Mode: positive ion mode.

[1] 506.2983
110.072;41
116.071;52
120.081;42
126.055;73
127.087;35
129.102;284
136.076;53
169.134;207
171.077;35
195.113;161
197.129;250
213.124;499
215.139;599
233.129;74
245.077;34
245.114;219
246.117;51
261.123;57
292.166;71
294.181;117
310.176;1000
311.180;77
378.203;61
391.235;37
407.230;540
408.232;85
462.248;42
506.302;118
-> Fragment formulas: 407.230 C20H31N4O5+, 310.176 C15H24N3O4+, 215.139 C10H19N2O3+. C25H40N5O6+; most likely C25H39N5O6 as [M+H]+. No structure assigned. Class: Polypeptides. Estimated probability 0.97. Elutes at 100 s.
Ranked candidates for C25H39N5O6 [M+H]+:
- 0.20 CC(C)C(N)C(=O)N1CCCC1C(=O)N1CCCC1C(=O)N1CCCC1C(=O)N1CCCC1C(=O)O (in silico)
- 0.80 not listed

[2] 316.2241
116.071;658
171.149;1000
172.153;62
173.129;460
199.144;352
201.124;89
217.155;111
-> C15H30N3O4+; most likely C15H29N3O4 as [M+H]+. No structure assigned. Estimated probability 0.99. Elutes at 102 s.
Ranked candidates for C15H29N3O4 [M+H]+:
- 0.46 CC(C)C(N)C(=O)NC(C(=O)NC(C(=O)O)C(C)C)C(C)C
- 0.54 not listed

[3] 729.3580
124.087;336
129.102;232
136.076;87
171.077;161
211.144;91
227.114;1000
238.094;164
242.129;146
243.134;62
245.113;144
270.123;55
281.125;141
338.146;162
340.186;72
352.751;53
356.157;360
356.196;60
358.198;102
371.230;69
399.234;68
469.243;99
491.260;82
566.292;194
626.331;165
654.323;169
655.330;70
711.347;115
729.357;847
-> C34H49N8O10+; most likely C34H48N8O10 as [M+H]+. No structure assigned. Class: Polypeptides. Estimated probability 0.93. Elutes at 103 s.

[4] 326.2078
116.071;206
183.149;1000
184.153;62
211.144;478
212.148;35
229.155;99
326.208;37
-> Assigned ions: 229.155 C11H21N2O3+, 211.144 C11H19N2O2+, 183.149 C10H19N2O+, 116.071 C5H10NO2+. C16H28N3O4+; most likely C16H27N3O4 as [M+H]+. No structure assigned. Estimated probability 0.99. Elutes at 108 s.
Ranked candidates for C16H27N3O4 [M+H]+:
- 0.47 Pro-Ile-Pro, CCC(C)C(NC(=O)C1CCCN1)C(=O)N1CCCC1C(=O)O
- 0.14 Pro-Leu-Pro, CC(C)CC(NC(=O)C1CCCN1)C(=O)N1CCCC1C(=O)O
- 0.39 not listed

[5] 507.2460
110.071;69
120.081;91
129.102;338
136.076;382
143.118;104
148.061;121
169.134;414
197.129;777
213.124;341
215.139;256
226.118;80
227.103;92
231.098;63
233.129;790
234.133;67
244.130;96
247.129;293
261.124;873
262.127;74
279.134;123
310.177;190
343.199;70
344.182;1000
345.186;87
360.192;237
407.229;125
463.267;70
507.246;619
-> C24H35N4O8+; most likely C24H34N4O8 as [M+H]+. No structure assigned. Class: Polypeptides. Estimated probability 0.98. Elutes at 108 s.
Ranked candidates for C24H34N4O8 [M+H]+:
- 0.16 CC(C)C(NC(=O)C1CCCN1C(=O)C(N)Cc1ccc(O)cc1)C(=O)NC(CCC(=O)O)C(=O)O (in silico)
- 0.84 not listed

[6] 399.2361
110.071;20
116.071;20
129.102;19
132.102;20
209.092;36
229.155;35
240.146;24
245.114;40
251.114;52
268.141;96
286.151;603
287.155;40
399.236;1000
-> C17H31N6O5+; most likely C17H30N6O5 as [M+H]+. No structure assigned. Estimated probability 0.95. Elutes at 110 s.

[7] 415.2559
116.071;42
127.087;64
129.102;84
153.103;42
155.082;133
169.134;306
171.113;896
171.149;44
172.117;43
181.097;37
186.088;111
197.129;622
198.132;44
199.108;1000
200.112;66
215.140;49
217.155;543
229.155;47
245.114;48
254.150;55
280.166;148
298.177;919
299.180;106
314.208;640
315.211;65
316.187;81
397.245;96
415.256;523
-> Main product ions: 298.177 C14H24N3O4+, 199.108 C9H15N2O3+. C19H35N4O6+; most likely C19H34N4O6 as [M+H]+. No structure assigned. Class: Polypeptides. Estimated probability 0.99. Elutes at 113 s.
Ranked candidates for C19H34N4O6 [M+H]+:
- 0.18 CC(C)C(NC(=O)C(NC(=O)C1CCCN1C(=O)C(N)C(C)O)C(C)C)C(=O)O (in silico)
- 0.82 not listed

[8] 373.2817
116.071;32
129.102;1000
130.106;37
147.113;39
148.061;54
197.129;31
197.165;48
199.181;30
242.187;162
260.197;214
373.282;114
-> Composition C18H37N4O4+; not identified further. Class: Polypeptides. Estimated probability 1.00. Elutes at 113 s.

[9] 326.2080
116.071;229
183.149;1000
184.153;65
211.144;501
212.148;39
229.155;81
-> Fragment formulas: 211.144 C11H19N2O2+, 183.149 C10H19N2O+, 116.071 C5H10NO2+. C16H28N3O4+; most likely C16H27N3O4 as [M+H]+. No structure assigned. Estimated probability 0.99. Elutes at 114 s.
Ranked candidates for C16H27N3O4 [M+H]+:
- 0.47 Pro-Ile-Pro, CCC(C)C(NC(=O)C1CCCN1)C(=O)N1CCCC1C(=O)O
- 0.14 Pro-Leu-Pro, CC(C)CC(NC(=O)C1CCCN1)C(=O)N1CCCC1C(=O)O
- 0.39 not listed

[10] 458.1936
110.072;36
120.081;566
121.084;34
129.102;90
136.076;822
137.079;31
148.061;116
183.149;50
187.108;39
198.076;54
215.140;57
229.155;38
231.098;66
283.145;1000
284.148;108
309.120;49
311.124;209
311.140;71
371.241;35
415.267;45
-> C23H28N3O7+; most likely C23H27N3O7 as [M+H]+. No structure assigned. Estimated probability 0.99. Elutes at 116 s.
Ranked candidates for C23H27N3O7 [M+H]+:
- 0.47 Phe-Tyr-Glu, NC(Cc1ccccc1)C(=O)NC(Cc1ccc(O)cc1)C(=O)NC(CCC(=O)O)C(=O)O
- 0.04 Tyr-Phe-Glu, NC(Cc1ccc(O)cc1)C(=O)NC(Cc1ccccc1)C(=O)NC(CCC(=O)O)C(=O)O
- 0.49 not listed

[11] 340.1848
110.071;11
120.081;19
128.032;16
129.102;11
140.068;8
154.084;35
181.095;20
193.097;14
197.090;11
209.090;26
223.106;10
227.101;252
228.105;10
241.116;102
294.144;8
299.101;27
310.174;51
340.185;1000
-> C14H27N3NaO5+; most likely C14H27N3O5 as [M+Na]+. No structure assigned. Estimated probability 0.99. Elutes at 117 s.

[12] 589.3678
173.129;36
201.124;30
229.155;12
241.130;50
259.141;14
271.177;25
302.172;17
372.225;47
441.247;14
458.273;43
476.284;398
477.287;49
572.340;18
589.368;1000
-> Peaks explained: 476.284 C19H38N7O7+, 458.273 C19H36N7O6+, 372.225 C16H30N5O5+, 241.130 C10H17N4O3+. C25H49N8O8+; most likely C25H48N8O8 as [M+H]+. No structure assigned. Estimated probability 0.98. Elutes at 117 s.

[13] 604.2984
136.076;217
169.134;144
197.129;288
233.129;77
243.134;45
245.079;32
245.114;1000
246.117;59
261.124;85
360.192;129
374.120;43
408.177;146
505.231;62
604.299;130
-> C29H42N5O9+; most likely C29H41N5O9 as [M+H]+. No structure assigned. Class: Polypeptides. Estimated probability 1.00. Elutes at 122 s.
Ranked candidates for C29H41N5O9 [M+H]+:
- 0.22 CC(C)C(N)C(=O)N1CCCC1C(=O)NC(Cc1ccc(O)cc1)C(=O)N1CCCC1C(=O)NC(CCC(=O)O)C(=O)O (in silico)
- 0.78 not listed

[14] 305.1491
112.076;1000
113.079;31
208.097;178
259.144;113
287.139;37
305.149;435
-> C16H21N2O4+; most likely C16H20N2O4 as [M+H]+. No structure assigned. Class: Carboxylic acids and derivatives. Estimated probability 0.97. Elutes at 122 s.
Ranked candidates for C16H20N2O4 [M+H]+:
- 0.23 CC(=O)N1CCCC1C(=O)NC(Cc1ccccc1)C(=O)O
- 0.04 CC(=O)NC(Cc1ccccc1)C(=O)N1CCCC1C(=O)O
- 0.73 not listed

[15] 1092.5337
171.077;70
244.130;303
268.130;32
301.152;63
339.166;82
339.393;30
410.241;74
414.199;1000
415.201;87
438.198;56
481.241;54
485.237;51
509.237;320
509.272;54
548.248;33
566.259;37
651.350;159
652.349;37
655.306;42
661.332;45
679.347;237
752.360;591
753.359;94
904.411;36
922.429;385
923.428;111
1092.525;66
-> Unassigned. Elutes at 123 s.

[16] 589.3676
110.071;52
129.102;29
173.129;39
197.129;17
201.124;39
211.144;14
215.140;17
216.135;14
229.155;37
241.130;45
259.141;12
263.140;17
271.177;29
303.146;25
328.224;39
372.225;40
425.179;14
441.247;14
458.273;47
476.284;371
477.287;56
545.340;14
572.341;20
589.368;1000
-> Fragment formulas: 476.284 C19H38N7O7+, 110.071 C5H8N3+. C25H49N8O8+; most likely C25H48N8O8 as [M+H]+. No structure assigned. Estimated probability 0.96. Elutes at 124 s.

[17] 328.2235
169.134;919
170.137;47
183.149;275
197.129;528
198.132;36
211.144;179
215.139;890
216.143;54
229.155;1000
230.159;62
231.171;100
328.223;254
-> Composition C16H30N3O4+; not identified further. Estimated probability 1.00. Elutes at 125 s.

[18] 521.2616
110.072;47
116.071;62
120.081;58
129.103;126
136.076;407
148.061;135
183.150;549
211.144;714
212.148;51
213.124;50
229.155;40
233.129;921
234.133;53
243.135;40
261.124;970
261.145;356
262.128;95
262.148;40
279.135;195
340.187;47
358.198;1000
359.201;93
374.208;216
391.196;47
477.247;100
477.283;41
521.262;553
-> Fragment formulas: 358.198 C16H28N3O6+, 261.124 C14H17N2O3+, 233.129 C13H17N2O2+. C25H37N4O8+; most likely C25H36N4O8 as [M+H]+. No structure assigned. Class: Polypeptides. Estimated probability 1.00. Elutes at 127 s.

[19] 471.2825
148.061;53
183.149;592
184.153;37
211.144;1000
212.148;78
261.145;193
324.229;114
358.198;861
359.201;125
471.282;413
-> Peaks explained: 358.198 C16H28N3O6+, 261.145 C11H21N2O5+, 211.144 C11H19N2O2+, 183.149 C10H19N2O+. C22H39N4O7+; most likely C22H38N4O7 as [M+H]+. No structure assigned. Class: Polypeptides. Estimated probability 1.00. Elutes at 128 s.

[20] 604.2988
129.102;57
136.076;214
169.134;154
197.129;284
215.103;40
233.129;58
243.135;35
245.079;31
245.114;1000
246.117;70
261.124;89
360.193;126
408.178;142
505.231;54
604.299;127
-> C29H42N5O9+; most likely C29H41N5O9 as [M+H]+. No structure assigned. Class: Polypeptides. Estimated probability 0.99. Elutes at 128 s.
Ranked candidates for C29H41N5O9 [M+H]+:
- 0.22 CC(C)C(N)C(=O)N1CCCC1C(=O)NC(Cc1ccc(O)cc1)C(=O)N1CCCC1C(=O)NC(CCC(=O)O)C(=O)O (in silico)
- 0.78 not listed

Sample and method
Organism: Paenibacillus sp. BK673
Acquired on: Q Exactive
Study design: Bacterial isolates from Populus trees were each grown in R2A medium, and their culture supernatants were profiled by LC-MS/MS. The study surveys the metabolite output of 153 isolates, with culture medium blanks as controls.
This injection: strain: Paenibacillus sp. BK673; medium: R2A; material: culture supernatant; extract: methanol-water (1:1); method: C18 reverse phase, positive mode, Q Exactive
Study: Populus trees 153 microbial isolates
Accession: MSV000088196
